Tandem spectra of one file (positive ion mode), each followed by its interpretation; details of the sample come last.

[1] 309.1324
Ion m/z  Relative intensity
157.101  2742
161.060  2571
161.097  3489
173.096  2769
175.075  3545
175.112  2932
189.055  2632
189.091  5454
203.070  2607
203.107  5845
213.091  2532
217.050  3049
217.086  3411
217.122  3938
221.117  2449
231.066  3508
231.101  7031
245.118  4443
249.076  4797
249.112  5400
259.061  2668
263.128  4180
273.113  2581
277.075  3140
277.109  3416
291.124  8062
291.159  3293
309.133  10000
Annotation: The ion is C16H21O6+. Retention 3.7 min.

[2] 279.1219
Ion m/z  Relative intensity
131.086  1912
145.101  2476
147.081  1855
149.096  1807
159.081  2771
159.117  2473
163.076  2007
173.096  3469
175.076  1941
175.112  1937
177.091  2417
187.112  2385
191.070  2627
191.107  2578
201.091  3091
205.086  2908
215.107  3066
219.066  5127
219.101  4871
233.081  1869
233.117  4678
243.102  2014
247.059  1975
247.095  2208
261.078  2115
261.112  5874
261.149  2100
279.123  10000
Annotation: The ion is C15H19O5+. Retention 3.7 min.

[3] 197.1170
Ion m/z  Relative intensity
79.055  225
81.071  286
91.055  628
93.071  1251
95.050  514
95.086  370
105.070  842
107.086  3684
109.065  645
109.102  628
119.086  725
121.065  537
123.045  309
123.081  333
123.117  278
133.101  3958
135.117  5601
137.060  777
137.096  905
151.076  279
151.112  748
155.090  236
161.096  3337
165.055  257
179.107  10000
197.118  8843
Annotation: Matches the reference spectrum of Loliolide. Formula C11H16O3, ion [M+H]+, structure CC1(C)CC(O)CC2(C)OC(=O)C=C12. Retention 3.6 min.

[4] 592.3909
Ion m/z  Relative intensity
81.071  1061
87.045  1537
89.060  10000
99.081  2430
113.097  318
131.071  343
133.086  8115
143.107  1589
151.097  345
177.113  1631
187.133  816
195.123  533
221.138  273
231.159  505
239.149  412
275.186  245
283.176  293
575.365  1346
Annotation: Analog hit: dodecaethylene glycol | OCCOCCOCCOCCOCCOCCOCCOCCOCCOCCOCCOCCO | [M+NH4]+ | delta +28.0313 | +C2H4. Ion C26H58NO13+, neutral C26H54O13. The scaffold is a hypothesis. Retention 3.6 min.

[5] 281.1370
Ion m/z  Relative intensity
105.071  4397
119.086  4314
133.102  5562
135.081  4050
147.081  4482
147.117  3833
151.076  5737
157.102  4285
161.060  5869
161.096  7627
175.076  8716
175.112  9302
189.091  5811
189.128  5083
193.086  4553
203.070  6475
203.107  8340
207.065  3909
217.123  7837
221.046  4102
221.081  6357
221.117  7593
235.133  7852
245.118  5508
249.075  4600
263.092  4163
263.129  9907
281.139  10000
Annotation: Fragment formulas: 263.129 C15H19O4+, 175.112 C12H15O+. The ion is C15H21O5+. Retention 3.7 min.

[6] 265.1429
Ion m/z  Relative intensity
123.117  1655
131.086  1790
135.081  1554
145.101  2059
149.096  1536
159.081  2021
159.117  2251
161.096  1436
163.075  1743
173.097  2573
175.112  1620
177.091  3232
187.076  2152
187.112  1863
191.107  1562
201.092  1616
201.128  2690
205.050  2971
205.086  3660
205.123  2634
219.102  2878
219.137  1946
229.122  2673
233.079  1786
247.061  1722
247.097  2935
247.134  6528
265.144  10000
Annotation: Fragments: 247.134 C15H19O3+, 219.102 C13H15O3+, 205.086 C12H13O3+, 177.091 C11H13O2+. The ion is C15H21O4+. Retention 3.6 min.

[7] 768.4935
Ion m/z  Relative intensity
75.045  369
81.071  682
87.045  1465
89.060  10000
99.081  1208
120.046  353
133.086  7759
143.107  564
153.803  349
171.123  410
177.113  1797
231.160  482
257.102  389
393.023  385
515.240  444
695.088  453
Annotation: Assigned ions: 177.113 C8H17O4+, 133.086 C6H13O3+, 99.081 C6H11O+, 89.060 C4H9O2+, 87.045 C4H7O2+, 81.071 C6H9+. C34H74NO17+; most likely C34H70O17 as [M+NH4]+. No structure assigned. Class: Organooxygen compounds. Retention 3.7 min.
Chance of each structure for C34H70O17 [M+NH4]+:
CCC(CO)(COCCOCCOCCOCCOCCOCCOCCO)COCCOCCOCCOCCOCCOCCOCCO (in silico) 7%
CCC(COCCOCCOCCOCCO)(COCCOCCOCCOCCOCCO)COCCOCCOCCOCCOCCO (in silico) 4%
something else 89%

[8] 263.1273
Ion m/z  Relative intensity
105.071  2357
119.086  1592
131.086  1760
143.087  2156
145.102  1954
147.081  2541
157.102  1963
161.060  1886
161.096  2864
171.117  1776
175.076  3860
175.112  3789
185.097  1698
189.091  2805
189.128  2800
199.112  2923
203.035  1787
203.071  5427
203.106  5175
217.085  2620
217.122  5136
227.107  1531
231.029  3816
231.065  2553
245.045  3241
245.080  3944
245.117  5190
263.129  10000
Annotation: Assigned ions: 245.117 C15H17O3+, 203.106 C13H15O2+, 203.071 C12H11O3+. The ion is C15H19O4+. Retention 3.6 min.

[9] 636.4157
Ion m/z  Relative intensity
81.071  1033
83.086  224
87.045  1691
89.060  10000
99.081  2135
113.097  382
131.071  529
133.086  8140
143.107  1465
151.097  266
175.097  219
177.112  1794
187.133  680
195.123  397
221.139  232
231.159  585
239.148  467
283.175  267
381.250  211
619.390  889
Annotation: C28H62NO14+; most likely C28H58O14 as [M+NH4]+. No structure assigned. Retention 3.6 min.

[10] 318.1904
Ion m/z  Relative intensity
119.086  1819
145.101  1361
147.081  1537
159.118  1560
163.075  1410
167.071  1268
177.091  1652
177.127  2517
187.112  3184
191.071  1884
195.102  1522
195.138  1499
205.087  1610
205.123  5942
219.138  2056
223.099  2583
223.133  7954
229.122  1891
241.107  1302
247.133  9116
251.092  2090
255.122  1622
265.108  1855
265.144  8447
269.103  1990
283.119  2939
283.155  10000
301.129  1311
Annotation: Main product ions: 283.155 C15H23O5+, 265.144 C15H21O4+, 247.133 C15H19O3+. C15H28NO6+; most likely C15H24O6 as [M+NH4]+. No structure assigned. Retention 3.6 min.

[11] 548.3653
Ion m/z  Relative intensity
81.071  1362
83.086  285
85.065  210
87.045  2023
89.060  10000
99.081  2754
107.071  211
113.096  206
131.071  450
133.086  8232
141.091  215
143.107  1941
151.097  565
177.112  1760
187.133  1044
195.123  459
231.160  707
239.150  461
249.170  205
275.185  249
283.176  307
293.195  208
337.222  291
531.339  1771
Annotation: C24H54NO12+; most likely C24H50O12 as [M+NH4]+. No structure assigned. Retention 3.5 min.

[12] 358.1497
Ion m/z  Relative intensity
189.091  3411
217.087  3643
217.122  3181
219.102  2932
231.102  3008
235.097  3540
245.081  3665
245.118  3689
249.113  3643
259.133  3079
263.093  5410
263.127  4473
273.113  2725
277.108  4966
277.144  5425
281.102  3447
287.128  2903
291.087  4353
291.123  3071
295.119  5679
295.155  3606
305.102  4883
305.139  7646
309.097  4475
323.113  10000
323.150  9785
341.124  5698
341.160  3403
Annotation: C16H24NO8+; most likely C16H20O8 as [M+NH4]+. No structure assigned. Retention 3.5 min.

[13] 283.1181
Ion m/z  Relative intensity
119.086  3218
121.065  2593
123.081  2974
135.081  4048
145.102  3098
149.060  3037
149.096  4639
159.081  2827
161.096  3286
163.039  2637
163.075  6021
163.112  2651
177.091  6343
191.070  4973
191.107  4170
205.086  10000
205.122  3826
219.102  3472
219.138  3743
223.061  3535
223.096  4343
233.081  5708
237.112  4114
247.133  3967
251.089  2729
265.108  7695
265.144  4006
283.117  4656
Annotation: Fragments: 265.108 C14H17O5+, 205.086 C12H13O3+, 177.091 C11H13O2+, 163.075 C10H11O2+. The ion is C14H19O6+. Retention 3.6 min.

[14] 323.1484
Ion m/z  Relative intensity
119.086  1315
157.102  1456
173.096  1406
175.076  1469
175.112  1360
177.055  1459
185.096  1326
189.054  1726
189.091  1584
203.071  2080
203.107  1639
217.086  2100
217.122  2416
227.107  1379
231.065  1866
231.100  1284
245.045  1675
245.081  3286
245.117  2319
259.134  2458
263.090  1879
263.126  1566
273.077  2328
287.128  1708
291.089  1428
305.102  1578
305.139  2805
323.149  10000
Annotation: The ion is C17H23O6+. Retention 3.6 min.

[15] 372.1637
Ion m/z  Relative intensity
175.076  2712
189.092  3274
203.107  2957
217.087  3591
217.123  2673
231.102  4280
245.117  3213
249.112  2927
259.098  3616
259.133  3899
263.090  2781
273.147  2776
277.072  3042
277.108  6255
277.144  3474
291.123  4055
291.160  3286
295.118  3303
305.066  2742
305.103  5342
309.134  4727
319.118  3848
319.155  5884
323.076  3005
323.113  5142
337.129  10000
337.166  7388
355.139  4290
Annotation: C17H26NO8+; most likely C17H22O8 as [M+NH4]+. No structure assigned. Retention 3.7 min.
Chance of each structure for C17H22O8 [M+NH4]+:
COC(=O)C1C2(C)C(=O)OC(O)C2(C)C2(O)CCC3(C)OC(=O)CC132 20%
something else 80%

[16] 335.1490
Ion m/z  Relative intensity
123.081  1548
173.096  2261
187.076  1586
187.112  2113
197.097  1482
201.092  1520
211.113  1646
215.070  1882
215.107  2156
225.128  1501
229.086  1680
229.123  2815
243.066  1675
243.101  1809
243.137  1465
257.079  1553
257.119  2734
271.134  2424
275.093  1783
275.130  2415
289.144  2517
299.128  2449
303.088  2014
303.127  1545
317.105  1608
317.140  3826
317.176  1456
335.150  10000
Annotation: The ion is C18H23O6+. Retention 3.7 min.

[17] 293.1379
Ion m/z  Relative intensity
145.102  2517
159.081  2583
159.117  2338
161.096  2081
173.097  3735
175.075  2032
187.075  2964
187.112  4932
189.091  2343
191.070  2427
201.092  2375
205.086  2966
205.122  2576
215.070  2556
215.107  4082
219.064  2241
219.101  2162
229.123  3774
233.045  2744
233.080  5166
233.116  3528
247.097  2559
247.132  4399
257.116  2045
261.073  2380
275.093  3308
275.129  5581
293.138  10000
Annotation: Fragments: 275.129 C16H19O4+, 233.080 C13H13O4+. The ion is C16H21O5+. Retention 3.6 min.

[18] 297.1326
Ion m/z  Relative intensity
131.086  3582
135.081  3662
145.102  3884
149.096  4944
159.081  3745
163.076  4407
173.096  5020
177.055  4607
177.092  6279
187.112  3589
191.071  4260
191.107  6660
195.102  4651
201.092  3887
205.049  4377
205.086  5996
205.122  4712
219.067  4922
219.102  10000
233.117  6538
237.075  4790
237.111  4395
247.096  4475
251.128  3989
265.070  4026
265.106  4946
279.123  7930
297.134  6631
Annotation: Main product ions: 279.123 C15H19O5+, 219.102 C13H15O3+. C15H21O6+; most likely C15H20O6 as [M+H]+. No structure assigned. Retention 3.7 min.

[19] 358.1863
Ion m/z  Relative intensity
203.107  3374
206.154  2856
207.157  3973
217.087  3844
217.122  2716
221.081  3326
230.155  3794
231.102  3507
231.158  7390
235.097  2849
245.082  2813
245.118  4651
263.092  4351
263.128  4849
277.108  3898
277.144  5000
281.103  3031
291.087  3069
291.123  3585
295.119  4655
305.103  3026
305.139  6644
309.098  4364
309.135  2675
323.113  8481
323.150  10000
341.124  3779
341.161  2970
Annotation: The ion is C17H28NO7+. Retention 3.6 min.

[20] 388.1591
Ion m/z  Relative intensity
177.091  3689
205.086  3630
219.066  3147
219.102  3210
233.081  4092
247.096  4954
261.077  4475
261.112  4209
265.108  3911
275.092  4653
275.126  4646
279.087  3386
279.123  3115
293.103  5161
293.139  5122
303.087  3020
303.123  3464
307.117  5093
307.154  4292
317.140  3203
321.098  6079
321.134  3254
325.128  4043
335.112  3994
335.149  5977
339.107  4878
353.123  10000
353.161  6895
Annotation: Assigned ions: 353.123 C17H21O8+, 321.098 C16H17O7+, 293.103 C15H17O6+. C17H26NO9+; most likely C17H22O9 as [M+NH4]+. No structure assigned. Retention 3.6 min.

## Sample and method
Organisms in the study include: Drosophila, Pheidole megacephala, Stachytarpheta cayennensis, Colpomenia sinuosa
Acquired on: Q Exactive
Run details: latitude and longitude as deposited: 21.62 N, 158.01 W; extract: methanol (100%); material: seawater dissolved organic matter; method: C18 reverse phase, positive mode, Q Exactive
Dataset: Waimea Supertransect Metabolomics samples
